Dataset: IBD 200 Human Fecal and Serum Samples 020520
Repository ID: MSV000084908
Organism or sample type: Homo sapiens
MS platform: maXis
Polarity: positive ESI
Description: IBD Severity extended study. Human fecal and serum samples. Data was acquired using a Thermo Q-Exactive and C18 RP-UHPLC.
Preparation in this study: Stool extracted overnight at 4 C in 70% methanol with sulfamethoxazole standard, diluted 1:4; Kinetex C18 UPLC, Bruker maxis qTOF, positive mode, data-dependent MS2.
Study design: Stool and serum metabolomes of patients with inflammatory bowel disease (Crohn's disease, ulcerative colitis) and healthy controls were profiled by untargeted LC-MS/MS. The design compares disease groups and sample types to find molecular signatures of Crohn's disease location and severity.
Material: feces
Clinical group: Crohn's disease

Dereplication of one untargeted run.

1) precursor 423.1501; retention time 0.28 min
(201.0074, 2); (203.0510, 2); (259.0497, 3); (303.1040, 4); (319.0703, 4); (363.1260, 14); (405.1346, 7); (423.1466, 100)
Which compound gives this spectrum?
C15H28NaO12+; most likely C15H28O12 as [M+Na]+. No structure assigned.
Assigned peaks: 303.1040: C11H20NaO8+ | 363.1260: C13H24NaO10+ (loss of C2H4O2) | 423.1466: C15H28NaO12+ precursor

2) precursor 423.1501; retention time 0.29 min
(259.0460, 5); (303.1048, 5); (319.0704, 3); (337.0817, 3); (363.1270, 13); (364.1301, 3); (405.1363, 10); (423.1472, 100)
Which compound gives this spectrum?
The ion is C15H28NaO12+.
Assigned peaks: 303.1048: C11H20NaO8+ | 363.1270: C15H23O10+ (loss of H5NaO2) | 405.1363: C15H26NaO11+ (loss of H2O) | 423.1472: C15H28NaO12+ precursor

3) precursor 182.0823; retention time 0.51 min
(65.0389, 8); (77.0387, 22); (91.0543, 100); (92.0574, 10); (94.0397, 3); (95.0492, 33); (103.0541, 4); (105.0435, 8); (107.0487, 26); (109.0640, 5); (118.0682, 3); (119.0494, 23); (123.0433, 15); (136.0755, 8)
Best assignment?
Level 2: Tyrosine | C9H11NO3 | [M+H]+ | C(N)(Cc1ccc(O)cc1)C(=O)O Isomers are not excluded.
Assigned peaks: 65.0389: C5H5+ | 77.0387: C6H5+ phenyl | 91.0543: C7H7+ benzyl/tropylium | 95.0492: C6H7O+ (*c1ccc(O)cc1) | 103.0541: C8H7+ (loss of CH5NO3) | 107.0487: C7H7O+ hydroxybenzyl | 109.0640: C7H9O+ (*Cc1ccc(O)cc1) | 119.0494: C8H7O+ (loss of CH5NO2) | 123.0433: C7H7O2+ (loss of C2H5NO) | 136.0755: C8H10NO+ tyrosine immonium

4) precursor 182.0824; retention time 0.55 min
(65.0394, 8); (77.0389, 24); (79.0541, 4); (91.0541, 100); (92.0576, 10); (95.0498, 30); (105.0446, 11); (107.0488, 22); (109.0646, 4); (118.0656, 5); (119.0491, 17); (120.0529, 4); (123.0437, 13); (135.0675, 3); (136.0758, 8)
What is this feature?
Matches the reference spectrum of Tyrosine. Formula C9H11NO3, ion [M+H]+, structure O=C(O)C(N)Cc1ccc(O)cc1.
Assigned peaks: 65.0394: C5H5+ | 77.0389: C6H5+ phenyl | 79.0541: C6H7+ | 91.0541: C7H7+ benzyl/tropylium | 95.0498: C6H7O+ (*c1ccc(O)cc1) | 107.0488: C7H7O+ hydroxybenzyl | 109.0646: C7H9O+ (*Cc1ccc(O)cc1) | 118.0656: C8H8N+ (loss of CH2O2 + H2O) | 119.0491: C8H7O+ (loss of CH5NO2) | 123.0437: C7H7O2+ (loss of C2H5NO) | 136.0758: C8H10NO+ tyrosine immonium

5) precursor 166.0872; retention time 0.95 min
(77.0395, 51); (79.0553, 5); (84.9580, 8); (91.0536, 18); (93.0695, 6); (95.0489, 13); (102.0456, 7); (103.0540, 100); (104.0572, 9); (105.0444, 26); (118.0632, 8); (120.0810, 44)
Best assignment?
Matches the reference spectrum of Phenylalanine. Formula C9H11NO2, ion [M+H]+, structure NC(Cc1ccccc1)C(=O)O.
Assigned peaks: 77.0395: C6H5+ phenyl | 91.0536: C7H7+ benzyl/tropylium | 93.0695: C7H9+ (*Cc1ccccc1) | 103.0540: C8H7+ (loss of CH5NO2) | 120.0810: C8H10N+ phenylalanine immonium

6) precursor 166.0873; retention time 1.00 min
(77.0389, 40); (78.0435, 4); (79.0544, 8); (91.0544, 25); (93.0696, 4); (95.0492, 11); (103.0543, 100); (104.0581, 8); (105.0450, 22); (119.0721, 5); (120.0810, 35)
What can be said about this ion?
C9H11NO2, seen as [M+H]+. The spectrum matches Phenylalanine, NC(Cc1ccccc1)C(=O)O (MSI level 2).
Assigned peaks: 77.0389: C6H5+ phenyl | 79.0544: C6H7+ (*c1ccccc1) | 91.0544: C7H7+ benzyl/tropylium | 93.0696: C7H9+ (*Cc1ccccc1) | 103.0543: C8H7+ (loss of CH5NO2) | 120.0810: C8H10N+ phenylalanine immonium

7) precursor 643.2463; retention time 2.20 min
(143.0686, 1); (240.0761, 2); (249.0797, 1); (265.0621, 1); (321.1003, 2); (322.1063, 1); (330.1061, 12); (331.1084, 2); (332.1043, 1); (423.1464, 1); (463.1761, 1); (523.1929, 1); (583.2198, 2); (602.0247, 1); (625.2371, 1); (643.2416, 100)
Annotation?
Level 4: C29H33F2N8O7+.
Assigned peaks: 240.0761: C13H10N3O2+ | 249.0797: C8H11F2N4O3+ | 523.1929: C25H27N6O7+ | 583.2198: C27H29F2N8O5+ (loss of C2H4O2) | 643.2416: C29H33F2N8O7+ precursor

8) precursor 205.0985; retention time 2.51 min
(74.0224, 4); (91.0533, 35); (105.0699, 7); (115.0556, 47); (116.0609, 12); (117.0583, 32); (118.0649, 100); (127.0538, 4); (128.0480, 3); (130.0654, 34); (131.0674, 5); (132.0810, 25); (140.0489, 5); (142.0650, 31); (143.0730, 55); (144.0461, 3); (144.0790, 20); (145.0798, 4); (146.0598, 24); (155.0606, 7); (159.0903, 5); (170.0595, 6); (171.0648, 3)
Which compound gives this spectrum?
Level 2: Tryptophan | C11H12N2O2 | [M+H]+ | NC(Cc1c[nH]c2ccccc12)C(=O)O No standard was run, so an isomer is possible.
Assigned peaks: 91.0533: C7H7+ | 105.0699: C8H9+ | 118.0649: C8H8N+ (*c1c[nH]c2ccccc12) | 127.0538: C10H7+ (loss of CH6N2O2) | 130.0654: C9H8N+ indolylmethyl (quinolinium) | 132.0810: C9H10N+ (*Cc1c[nH]c2ccccc12) | 140.0489: C10H6N+ (loss of CH7NO2) | 142.0650: C10H8N+ (loss of CH5NO2) | 143.0730: C10H9N+• | 146.0598: C9H8NO+ (loss of C2H5NO) | 155.0606: C10H7N2+ (loss of CH6O2) | 170.0595: C11H8NO+ (loss of H2O + NH3)

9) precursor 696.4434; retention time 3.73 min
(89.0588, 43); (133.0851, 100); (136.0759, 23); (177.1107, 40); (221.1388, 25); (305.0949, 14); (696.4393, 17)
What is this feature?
The ion is C30H66NO16+.
Assigned peaks: 89.0588: C4H9O2+ | 133.0851: C6H13O3+ | 221.1388: C10H21O5+ | 696.4393: C30H66NO16+ precursor

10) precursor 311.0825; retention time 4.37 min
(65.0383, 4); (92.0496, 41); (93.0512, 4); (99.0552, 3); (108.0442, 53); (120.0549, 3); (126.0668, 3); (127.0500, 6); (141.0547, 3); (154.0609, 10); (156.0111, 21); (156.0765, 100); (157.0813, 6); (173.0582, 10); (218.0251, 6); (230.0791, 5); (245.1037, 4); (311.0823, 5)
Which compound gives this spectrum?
Putatively Sulfadimethoxine (C12H14N4O4S, [M+H]+): COc1cc(NS(=O)(=O)c2ccc(N)cc2)nc(OC)n1 Ambiguous: Sulfadoxine (COc1ncnc(NS(=O)(=O)c2ccc(N)cc2)c1OC) fits too.
Assigned peaks: 65.0383: C5H5+ | 92.0496: C6H6N+ | 99.0552: C4H7N2O+ | 108.0442: C6H6NO+ | 126.0668: C5H8N3O+ | 127.0500: C5H7N2O2+ | 141.0547: C7H9O3+ | 154.0609: C6H8N3O2+ | 156.0111: C6H6NO2S+ | 156.0765: C6H10N3O2+ | 173.0582: C9H7N3O+• | 245.1037: C12H13N4O2+ (loss of H2O2S) | 311.0823: C12H15N4O4S+ precursor

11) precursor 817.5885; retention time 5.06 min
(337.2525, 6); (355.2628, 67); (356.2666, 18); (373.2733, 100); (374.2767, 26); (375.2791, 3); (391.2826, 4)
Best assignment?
The ion is C48H81O10+. Likely class: Steroids and steroid derivatives.
Assigned peaks: 337.2525: C24H33O+ | 355.2628: C24H35O2+ | 373.2733: C24H37O3+
Ranked candidates for C24H40O5 [2M+H]+: 0.30 cholic acid, CC(CCC(=O)O)C1CCC2C3C(O)CC4CC(O)CCC4(C)C3CC(O)C12C | 0.70 other

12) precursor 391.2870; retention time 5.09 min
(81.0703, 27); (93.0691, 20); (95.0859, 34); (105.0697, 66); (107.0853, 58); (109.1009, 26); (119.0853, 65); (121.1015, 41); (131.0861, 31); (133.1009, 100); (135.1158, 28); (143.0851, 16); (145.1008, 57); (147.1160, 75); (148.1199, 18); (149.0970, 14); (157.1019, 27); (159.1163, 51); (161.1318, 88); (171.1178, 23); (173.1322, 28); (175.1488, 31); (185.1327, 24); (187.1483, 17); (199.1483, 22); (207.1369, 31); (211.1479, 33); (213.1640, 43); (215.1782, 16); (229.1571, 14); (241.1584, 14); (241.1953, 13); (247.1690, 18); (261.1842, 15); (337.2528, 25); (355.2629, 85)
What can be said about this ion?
The ion is C24H39O4+. Likely class: Steroids and steroid derivatives.
Assigned peaks: 81.0703: C6H9+ | 93.0691: C7H9+ | 95.0859: C7H11+ | 105.0697: C8H9+ | 107.0853: C8H11+ | 109.1009: C8H13+ | 119.0853: C9H11+ | 121.1015: C9H13+ | 131.0861: C10H11+ | 133.1009: C10H13+ | 135.1158: C10H15+ | 143.0851: C11H11+ | 145.1008: C11H13+ | 147.1160: C11H15+ | 157.1019: C12H13+ | 159.1163: C12H15+ | 161.1318: C12H17+ | 173.1322: C13H17+ | 175.1488: C13H19+ | 185.1327: C14H17+ | 187.1483: C14H19+ | 199.1483: C15H19+ | 207.1369: C13H19O2+ | 211.1479: C16H19+ | 213.1640: C16H21+ | 215.1782: C16H23+ | 241.1953: C18H25+ | 247.1690: C16H23O2+ | 261.1842: C17H25O2+ | 337.2528: C24H33O+ (loss of 3 H2O) | 355.2629: C24H35O2+ (loss of 2 H2O)

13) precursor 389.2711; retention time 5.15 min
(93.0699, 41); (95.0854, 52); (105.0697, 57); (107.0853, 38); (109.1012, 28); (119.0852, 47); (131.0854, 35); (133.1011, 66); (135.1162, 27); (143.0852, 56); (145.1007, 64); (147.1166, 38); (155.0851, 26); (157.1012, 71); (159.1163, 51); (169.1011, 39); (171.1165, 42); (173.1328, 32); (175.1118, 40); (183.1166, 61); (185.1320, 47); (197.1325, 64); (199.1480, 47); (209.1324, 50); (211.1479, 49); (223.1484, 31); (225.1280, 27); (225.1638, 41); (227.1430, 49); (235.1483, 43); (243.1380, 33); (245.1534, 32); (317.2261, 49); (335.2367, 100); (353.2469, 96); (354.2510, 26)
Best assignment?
The ion is C24H37O4+. Possibly formed in the source.
Assigned peaks: 93.0699: C7H9+ | 95.0854: C7H11+ | 105.0697: C8H9+ | 107.0853: C8H11+ | 109.1012: C8H13+ | 119.0852: C9H11+ | 131.0854: C10H11+ | 133.1011: C10H13+ | 135.1162: C10H15+ | 143.0852: C11H11+ | 145.1007: C11H13+ | 147.1166: C11H15+ | 155.0851: C12H11+ | 157.1012: C12H13+ | 159.1163: C12H15+ | 169.1011: C13H13+ | 171.1165: C13H15+ | 173.1328: C13H17+ | 175.1118: C12H15O+ | 183.1166: C14H15+ | 185.1320: C14H17+ | 197.1325: C15H17+ | 199.1480: C15H19+ | 209.1324: C16H17+ | 211.1479: C16H19+ | 225.1638: C17H21+ | 227.1430: C16H19O+ | 243.1380: C16H19O2+ | 245.1534: C16H21O2+ | 317.2261: C24H29+ (loss of H8O4) | 335.2367: C24H31O+ (loss of 3 H2O) | 353.2469: C24H33O2+ (loss of 2 H2O)

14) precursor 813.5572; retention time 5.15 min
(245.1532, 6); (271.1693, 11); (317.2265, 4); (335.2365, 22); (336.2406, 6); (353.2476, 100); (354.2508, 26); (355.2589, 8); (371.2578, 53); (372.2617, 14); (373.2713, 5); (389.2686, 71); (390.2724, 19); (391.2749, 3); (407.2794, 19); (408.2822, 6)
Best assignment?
The ion is C48H77O10+.
Assigned peaks: 245.1532: C16H21O2+ | 271.1693: C18H23O2+ | 335.2365: C24H31O+ | 353.2476: C24H33O2+ | 371.2578: C24H35O3+ | 389.2686: C24H37O4+ | 407.2794: C24H39O5+

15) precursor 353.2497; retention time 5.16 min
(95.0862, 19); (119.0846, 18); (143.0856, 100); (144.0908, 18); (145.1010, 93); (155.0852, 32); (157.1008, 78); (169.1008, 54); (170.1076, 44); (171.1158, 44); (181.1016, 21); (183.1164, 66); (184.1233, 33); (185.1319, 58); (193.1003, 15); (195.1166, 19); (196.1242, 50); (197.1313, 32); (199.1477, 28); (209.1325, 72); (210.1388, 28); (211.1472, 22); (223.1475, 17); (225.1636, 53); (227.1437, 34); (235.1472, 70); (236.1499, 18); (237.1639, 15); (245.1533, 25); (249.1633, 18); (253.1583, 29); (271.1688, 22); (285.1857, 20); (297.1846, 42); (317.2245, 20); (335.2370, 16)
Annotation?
The ion is C24H33O2+. Possibly formed in the source.
Assigned peaks: 95.0862: C7H11+ | 119.0846: C9H11+ | 143.0856: C11H11+ | 145.1010: C11H13+ | 155.0852: C12H11+ | 157.1008: C12H13+ | 169.1008: C13H13+ | 171.1158: C13H15+ | 181.1016: C14H13+ | 183.1164: C14H15+ | 185.1319: C14H17+ | 193.1003: C15H13+ | 195.1166: C15H15+ | 196.1242: C15H16+• | 197.1313: C15H17+ | 199.1477: C15H19+ | 209.1325: C16H17+ | 211.1472: C16H19+ | 223.1475: C17H19+ | 225.1636: C17H21+ | 227.1437: C16H19O+ | 235.1472: C18H19+ | 237.1639: C18H21+ | 245.1533: C16H21O2+ | 249.1633: C19H21+ | 253.1583: C18H21O+ | 271.1688: C18H23O2+ (loss of C6H10) | 297.1846: C20H25O2+ (loss of C4H8) | 335.2370: C24H31O+ (loss of H2O)

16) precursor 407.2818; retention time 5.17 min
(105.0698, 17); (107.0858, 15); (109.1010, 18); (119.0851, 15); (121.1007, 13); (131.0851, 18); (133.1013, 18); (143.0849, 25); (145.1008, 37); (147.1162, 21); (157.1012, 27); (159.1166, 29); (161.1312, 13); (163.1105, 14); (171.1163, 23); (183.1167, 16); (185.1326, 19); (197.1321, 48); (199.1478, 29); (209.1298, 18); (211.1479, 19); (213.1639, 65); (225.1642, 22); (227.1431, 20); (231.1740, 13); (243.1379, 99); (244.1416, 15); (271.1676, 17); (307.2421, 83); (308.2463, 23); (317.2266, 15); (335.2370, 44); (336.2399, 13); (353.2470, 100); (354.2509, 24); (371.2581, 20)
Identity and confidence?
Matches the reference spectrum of 3-alpha-7-beta-12-keto. Formula C24H38O5, ion [M+H]+, structure CC(CCC(=O)O)C1CCC2C3C(O)CC4CC(O)CCC4(C)C3CC(=O)C12C.
Assigned peaks: 105.0698: C8H9+ | 107.0858: C8H11+ | 109.1010: C8H13+ | 119.0851: C9H11+ | 121.1007: C9H13+ | 131.0851: C10H11+ | 133.1013: C10H13+ | 143.0849: C11H11+ | 145.1008: C11H13+ | 147.1162: C11H15+ | 157.1012: C12H13+ | 159.1166: C12H15+ | 171.1163: C13H15+ | 183.1167: C14H15+ | 185.1326: C14H17+ | 197.1321: C15H17+ | 199.1478: C15H19+ | 211.1479: C16H19+ | 213.1639: C16H21+ | 231.1740: C16H23O+ | 307.2421: C23H31+ | 317.2266: C24H29+ (loss of H10O5) | 335.2370: C24H31O+ (loss of H8O4) | 353.2470: C24H33O2+ (loss of 3 H2O) | 371.2581: C24H35O3+ (loss of 2 H2O)

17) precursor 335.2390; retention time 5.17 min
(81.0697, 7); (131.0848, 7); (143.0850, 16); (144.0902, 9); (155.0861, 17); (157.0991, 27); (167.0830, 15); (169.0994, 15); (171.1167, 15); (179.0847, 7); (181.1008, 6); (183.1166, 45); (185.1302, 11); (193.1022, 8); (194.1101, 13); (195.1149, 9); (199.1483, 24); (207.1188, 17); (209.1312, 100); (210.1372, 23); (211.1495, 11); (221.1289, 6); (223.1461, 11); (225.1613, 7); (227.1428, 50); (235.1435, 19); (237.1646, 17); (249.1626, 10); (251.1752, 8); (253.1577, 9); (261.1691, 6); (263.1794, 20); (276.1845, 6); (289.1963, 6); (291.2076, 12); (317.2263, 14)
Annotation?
The ion is C24H31O+. Possibly formed in the source.
Assigned peaks: 81.0697: C6H9+ | 131.0848: C10H11+ | 143.0850: C11H11+ | 155.0861: C12H11+ | 171.1167: C13H15+ | 179.0847: C14H11+ | 181.1008: C14H13+ | 183.1166: C14H15+ | 199.1483: C15H19+ | 209.1312: C16H17+ | 227.1428: C16H19O+ | 249.1626: C19H21+ (loss of C5H10O) | 253.1577: C18H21O+ (loss of C6H10) | 263.1794: C20H23+ (loss of C4H8O) | 317.2263: C24H29+ (loss of H2O)

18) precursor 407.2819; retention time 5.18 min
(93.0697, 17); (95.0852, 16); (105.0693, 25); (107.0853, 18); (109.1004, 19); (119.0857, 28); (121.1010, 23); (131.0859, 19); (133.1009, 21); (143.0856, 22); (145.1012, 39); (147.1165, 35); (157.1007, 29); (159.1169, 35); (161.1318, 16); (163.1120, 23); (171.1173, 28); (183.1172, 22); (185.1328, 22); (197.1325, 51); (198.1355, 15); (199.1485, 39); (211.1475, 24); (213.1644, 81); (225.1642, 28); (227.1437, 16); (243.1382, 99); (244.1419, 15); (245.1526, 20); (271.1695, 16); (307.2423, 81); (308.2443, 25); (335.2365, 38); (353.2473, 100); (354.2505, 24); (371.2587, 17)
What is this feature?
Putatively 3-alpha-7-beta-12-keto (C24H38O5, [M+H]+): CC(CCC(=O)O)C1CCC2C3C(O)CC4CC(O)CCC4(C)C3CC(=O)C12C.
Assigned peaks: 93.0697: C7H9+ | 95.0852: C7H11+ | 105.0693: C8H9+ | 107.0853: C8H11+ | 109.1004: C8H13+ | 119.0857: C9H11+ | 121.1010: C9H13+ | 131.0859: C10H11+ | 133.1009: C10H13+ | 143.0856: C11H11+ | 145.1012: C11H13+ | 147.1165: C11H15+ | 157.1007: C12H13+ | 159.1169: C12H15+ | 161.1318: C12H17+ | 163.1120: C11H15O+ | 171.1173: C13H15+ | 183.1172: C14H15+ | 185.1328: C14H17+ | 197.1325: C15H17+ | 199.1485: C15H19+ | 211.1475: C16H19+ | 213.1644: C16H21+ | 245.1526: C16H21O2+ | 307.2423: C23H31+ | 335.2365: C24H31O+ (loss of H8O4) | 353.2473: C24H33O2+ (loss of 3 H2O) | 371.2587: C24H35O3+ (loss of 2 H2O)
